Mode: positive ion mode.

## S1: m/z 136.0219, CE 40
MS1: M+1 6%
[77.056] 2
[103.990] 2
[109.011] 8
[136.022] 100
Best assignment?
Composition C7H6NS+; not identified further. (p = 0.92). Retention time: 940 s.
Peak assignments: 136.022 precursor; 109.011 C6H5S+

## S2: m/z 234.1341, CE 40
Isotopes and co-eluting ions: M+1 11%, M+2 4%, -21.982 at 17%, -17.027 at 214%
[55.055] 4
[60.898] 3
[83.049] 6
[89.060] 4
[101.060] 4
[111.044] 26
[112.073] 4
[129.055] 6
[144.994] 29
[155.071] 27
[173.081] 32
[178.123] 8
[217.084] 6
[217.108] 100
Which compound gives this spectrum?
Composition C10H20NO5+; not identified further. (p = 1.00). Retention time: 948 s.
Peak assignments: 217.108 C10H17O5+; 173.081 C8H13O4+; 155.071 C8H11O3+; 129.055 C6H9O3+; 111.044 C6H7O2+; 83.049 C5H7O+

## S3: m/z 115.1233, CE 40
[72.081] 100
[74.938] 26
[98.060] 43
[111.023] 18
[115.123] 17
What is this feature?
Composition C6H15N2+; not identified further. (p = 0.99). Retention time: 952 s.
Structure candidates for C6H14N2 [M+H]+, most likely first: 1,4-Dimethylpiperazine, CN1CCN(C)CC1: 0.08; 1-ethylpiperazine, CCN1CCNCC1: 0.05; something else: 0.87
Peak assignments: 115.123 precursor; 72.081 C4H10N+

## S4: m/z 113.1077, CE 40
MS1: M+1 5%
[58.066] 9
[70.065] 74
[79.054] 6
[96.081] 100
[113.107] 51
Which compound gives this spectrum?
Likely formula C6H12N2 ([M+H]+, ion C6H13N2+). (p = 0.96). Retention time: 942 s.
Peak assignments: 113.107 precursor; 96.081 C6H10N+; 70.065 C4H8N+; 58.066 C3H8N+

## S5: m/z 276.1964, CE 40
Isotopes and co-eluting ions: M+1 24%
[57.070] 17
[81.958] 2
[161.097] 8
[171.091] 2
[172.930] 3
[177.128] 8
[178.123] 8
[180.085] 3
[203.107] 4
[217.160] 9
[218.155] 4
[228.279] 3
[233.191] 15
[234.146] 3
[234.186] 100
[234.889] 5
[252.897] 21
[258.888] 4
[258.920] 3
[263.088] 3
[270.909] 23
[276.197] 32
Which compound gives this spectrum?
Composition C17H26NO2+; not identified further. (p = 0.93). Retention time: 946 s.
Structure candidates for C17H25NO2 [M+H]+, most likely first: CC(C)(C)c1cc(C2CC(=O)N2)cc(C(C)(C)C)c1O (in silico): 0.10; 3-(3,5-ditert-butyl-2-hydroxyphenyl)prop-2-enamide, CC(C)(C)c1cc(C=CC(N)=O)c(O)c(C(C)(C)C)c1: 0.03; something else: 0.87
Peak assignments: 276.197 precursor; 234.186 C15H24NO+; 233.191 C16H25O+; 218.155 C14H20NO+; 217.160 C15H21O+; 178.123 C11H16NO+; 177.128 C12H17O+; 161.097 C11H13O+; 57.070 C4H9+

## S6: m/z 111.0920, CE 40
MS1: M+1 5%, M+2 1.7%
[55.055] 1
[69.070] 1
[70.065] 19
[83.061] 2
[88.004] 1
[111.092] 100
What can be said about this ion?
Composition C6H11N2+; not identified further. (p = 0.99). Retention time: 942 s.
Peak assignments: 111.092 precursor; 83.061 C4H7N2+; 70.065 C4H8N+; 69.070 C5H9+; 55.055 C4H7+

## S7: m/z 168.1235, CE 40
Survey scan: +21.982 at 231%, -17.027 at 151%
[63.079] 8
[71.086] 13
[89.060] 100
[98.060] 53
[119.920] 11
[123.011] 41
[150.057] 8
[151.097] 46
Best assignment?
Composition C6H18NO4+; not identified further. (p = 1.00). Retention time: 939 s.
Peak assignments: 151.097 C6H15O4+; 89.060 C4H9O2+; 71.086 C5H11+

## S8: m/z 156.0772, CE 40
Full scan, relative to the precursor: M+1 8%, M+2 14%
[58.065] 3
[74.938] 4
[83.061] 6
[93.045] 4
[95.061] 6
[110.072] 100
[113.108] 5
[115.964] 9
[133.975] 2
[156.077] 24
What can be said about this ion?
Putatively histidine (C6H9N3O2, [M+H]+): O=C(O)C(N)Cc1cnc[nH]1. Retention time: 945 s.
Peak assignments: 156.077 precursor; 110.072 C5H8N3+ histidine immonium; 95.061 C5H7N2+; 93.045 C5H5N2+; 83.061 C4H7N2+

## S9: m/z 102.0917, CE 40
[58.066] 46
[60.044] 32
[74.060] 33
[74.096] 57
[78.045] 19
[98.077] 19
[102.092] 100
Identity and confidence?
Composition C5H12NO+; not identified further. May be an in-source fragment. (p = 1.00). Retention time: 946 s.
Peak assignments: 102.092 precursor; 74.096 C4H12N+; 74.060 C3H8NO+; 60.044 C2H6NO+; 58.066 C3H8N+

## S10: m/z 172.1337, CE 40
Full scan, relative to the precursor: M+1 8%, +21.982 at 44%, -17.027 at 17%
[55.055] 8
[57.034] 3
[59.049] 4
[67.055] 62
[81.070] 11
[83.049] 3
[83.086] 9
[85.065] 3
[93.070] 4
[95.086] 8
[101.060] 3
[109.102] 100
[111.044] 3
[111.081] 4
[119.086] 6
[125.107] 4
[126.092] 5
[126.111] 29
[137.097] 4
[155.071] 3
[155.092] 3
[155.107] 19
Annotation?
Composition C9H18NO2+; not identified further. (p = 1.00). Retention time: 940 s.
Peak assignments: 155.107 C9H15O2+; 137.097 C9H13O+; 119.086 C9H11+; 109.102 C8H13+; 95.086 C7H11+; 83.086 C6H11+; 81.070 C6H9+; 67.055 C5H7+; 59.049 C3H7O+; 55.055 C4H7+

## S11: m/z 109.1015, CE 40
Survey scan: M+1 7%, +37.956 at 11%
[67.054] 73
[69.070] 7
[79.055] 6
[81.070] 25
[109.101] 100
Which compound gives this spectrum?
Composition C8H13+; not identified further. (p = 1.00). Retention time: 946 s.
Peak assignments: 109.101 precursor; 81.070 C6H9+; 79.055 C6H7+; 69.070 C5H9+; 67.054 C5H7+

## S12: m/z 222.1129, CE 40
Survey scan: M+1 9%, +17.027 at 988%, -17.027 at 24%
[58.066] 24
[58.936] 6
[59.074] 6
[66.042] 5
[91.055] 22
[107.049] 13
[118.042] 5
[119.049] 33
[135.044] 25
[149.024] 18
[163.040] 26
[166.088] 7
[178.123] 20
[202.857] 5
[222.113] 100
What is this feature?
Likely formula C12H16NO3 ([M]+, ion C12H16NO3+). (p = 0.75). Retention time: 943 s.
Structure candidates for C12H16NO3 [M]+, most likely first: C[N+](C)(C)CC(=O)c1ccc(C(=O)O)cc1 (in silico): 0.20; something else: 0.80
Peak assignments: 222.113 precursor; 178.123 C11H16NO+; 163.040 C9H7O3+; 149.024 C8H5O3+; 135.044 C8H7O2+; 119.049 C8H7O+; 118.042 C8H6O+•; 107.049 C7H7O+; 91.055 C7H7+; 58.066 C3H8N+

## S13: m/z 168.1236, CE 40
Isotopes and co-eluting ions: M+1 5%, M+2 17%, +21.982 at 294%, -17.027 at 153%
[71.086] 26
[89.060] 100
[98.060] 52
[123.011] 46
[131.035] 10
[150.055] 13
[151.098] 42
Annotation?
Composition C6H18NO4+; not identified further. Likely class: Organooxygen compounds. (p = 1.00). Retention time: 950 s.
Peak assignments: 151.098 C6H15O4+; 89.060 C4H9O2+; 71.086 C5H11+

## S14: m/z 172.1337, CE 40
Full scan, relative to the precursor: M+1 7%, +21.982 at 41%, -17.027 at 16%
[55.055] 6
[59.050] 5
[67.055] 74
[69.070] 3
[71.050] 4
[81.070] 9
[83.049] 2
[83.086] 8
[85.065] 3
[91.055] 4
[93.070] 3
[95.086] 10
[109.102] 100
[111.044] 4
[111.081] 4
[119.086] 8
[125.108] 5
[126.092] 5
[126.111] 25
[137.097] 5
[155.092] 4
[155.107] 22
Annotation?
Composition C9H18NO2+; not identified further. (p = 1.00). Retention time: 951 s.
Peak assignments: 155.107 C9H15O2+; 137.097 C9H13O+; 119.086 C9H11+; 109.102 C8H13+; 95.086 C7H11+; 91.055 C7H7+; 83.086 C6H11+; 81.070 C6H9+; 67.055 C5H7+; 59.050 C3H7O+; 55.055 C4H7+

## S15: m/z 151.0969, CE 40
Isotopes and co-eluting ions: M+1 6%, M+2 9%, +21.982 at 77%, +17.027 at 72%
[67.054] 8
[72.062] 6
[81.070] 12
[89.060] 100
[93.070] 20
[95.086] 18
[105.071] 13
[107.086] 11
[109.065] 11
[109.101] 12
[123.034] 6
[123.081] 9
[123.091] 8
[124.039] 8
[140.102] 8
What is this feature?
Likely formula C6H14O4 ([M+H]+, ion C6H15O4+). Likely class: Organooxygen compounds. (p = 0.98). Retention time: 946 s.
Structure candidates for C6H14O4 [M+H]+, most likely first: Triethylene glycol, OCCOCCOCCO: 0.51; something else: 0.49
Peak assignments: 89.060 C4H9O2+; 67.054 C5H7+

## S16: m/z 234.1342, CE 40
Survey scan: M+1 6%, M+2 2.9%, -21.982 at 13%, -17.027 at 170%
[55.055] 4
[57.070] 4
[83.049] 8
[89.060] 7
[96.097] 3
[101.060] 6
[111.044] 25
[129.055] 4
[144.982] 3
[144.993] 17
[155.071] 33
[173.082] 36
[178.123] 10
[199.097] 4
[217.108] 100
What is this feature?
Composition C10H20NO5+; not identified further. (p = 1.00). Retention time: 938 s.
Peak assignments: 217.108 C10H17O5+; 173.082 C8H13O4+; 155.071 C8H11O3+; 129.055 C6H9O3+; 111.044 C6H7O2+; 101.060 C5H9O2+; 89.060 C4H9O2+; 83.049 C5H7O+; 57.070 C4H9+; 55.055 C4H7+

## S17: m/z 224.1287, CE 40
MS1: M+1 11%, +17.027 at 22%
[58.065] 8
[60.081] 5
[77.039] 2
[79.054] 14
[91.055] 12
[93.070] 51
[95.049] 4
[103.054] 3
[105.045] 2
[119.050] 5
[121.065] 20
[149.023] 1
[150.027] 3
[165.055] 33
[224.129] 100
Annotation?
Composition C12H18NO3+; not identified further. (p = 1.00). Retention time: 940 s.
Structure candidates for C12H18NO3 [M]+, most likely first: tyrosine betaine, C[N+](C)(C)C(Cc1ccc(O)cc1)C(=O)O: 0.10; C[N+](C)(C)CC(OC(=O)O)c1ccccc1 (in silico): 0.05; something else: 0.85
Peak assignments: 224.129 precursor; 165.055 C9H9O3+; 121.065 C8H9O+; 119.050 C8H7O+; 103.054 C8H7+; 95.049 C6H7O+; 93.070 C7H9+; 91.055 C7H7+; 79.054 C6H7+; 77.039 C6H5+; 60.081 C3H10N+; 58.065 C3H8N+

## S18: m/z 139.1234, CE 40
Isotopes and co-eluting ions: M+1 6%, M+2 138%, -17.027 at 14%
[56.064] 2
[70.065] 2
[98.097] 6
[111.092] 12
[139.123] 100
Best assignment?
Composition C8H15N2+; not identified further. (p = 1.00). Retention time: 947 s.
Peak assignments: 139.123 precursor; 111.092 C6H11N2+; 98.097 C6H12N+; 70.065 C4H8N+

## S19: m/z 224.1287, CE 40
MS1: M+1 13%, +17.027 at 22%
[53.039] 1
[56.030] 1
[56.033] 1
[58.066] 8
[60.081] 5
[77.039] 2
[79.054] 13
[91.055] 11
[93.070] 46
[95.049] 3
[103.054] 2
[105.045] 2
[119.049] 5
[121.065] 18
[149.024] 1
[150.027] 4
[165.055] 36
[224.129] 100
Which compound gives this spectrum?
Composition C12H18NO3+; not identified further. (p = 1.00). Retention time: 951 s.
Structure candidates for C12H18NO3 [M]+, most likely first: tyrosine betaine, C[N+](C)(C)C(Cc1ccc(O)cc1)C(=O)O: 0.10; C[N+](C)(C)CC(OC(=O)O)c1ccccc1 (in silico): 0.05; something else: 0.85
Peak assignments: 224.129 precursor; 165.055 C9H9O3+; 121.065 C8H9O+; 119.049 C8H7O+; 103.054 C8H7+; 95.049 C6H7O+; 93.070 C7H9+; 91.055 C7H7+; 79.054 C6H7+; 60.081 C3H10N+; 58.066 C3H8N+

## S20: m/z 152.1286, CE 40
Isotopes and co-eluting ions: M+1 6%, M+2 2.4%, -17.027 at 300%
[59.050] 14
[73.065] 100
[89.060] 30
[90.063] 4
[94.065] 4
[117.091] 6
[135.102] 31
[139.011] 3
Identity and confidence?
Likely formula C6H14O3 ([M+NH4]+, ion C6H18NO3+). (p = 0.97). Retention time: 943 s.
Structure candidates for C6H14O3 [M+NH4]+, most likely first: 2-(2-Ethoxyethoxy)ethanol, CCOCCOCCO: 0.60; something else: 0.40
Peak assignments: 135.102 C6H15O3+; 117.091 C6H13O2+; 89.060 C4H9O2+; 73.065 C4H9O+; 59.050 C3H7O+

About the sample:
Acquired on: Thermo Q Exactive HF-X Orbitrap
Study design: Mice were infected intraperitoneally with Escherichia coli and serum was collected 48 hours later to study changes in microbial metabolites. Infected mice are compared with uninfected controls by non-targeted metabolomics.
Run details: run type: pooled QC; method: positive ion data-dependent MS/MS; chromatography: HILIC; SeQuant ZIC- pHILIC (150 x 2.1mm,5um); material: Blood (serum)
Project: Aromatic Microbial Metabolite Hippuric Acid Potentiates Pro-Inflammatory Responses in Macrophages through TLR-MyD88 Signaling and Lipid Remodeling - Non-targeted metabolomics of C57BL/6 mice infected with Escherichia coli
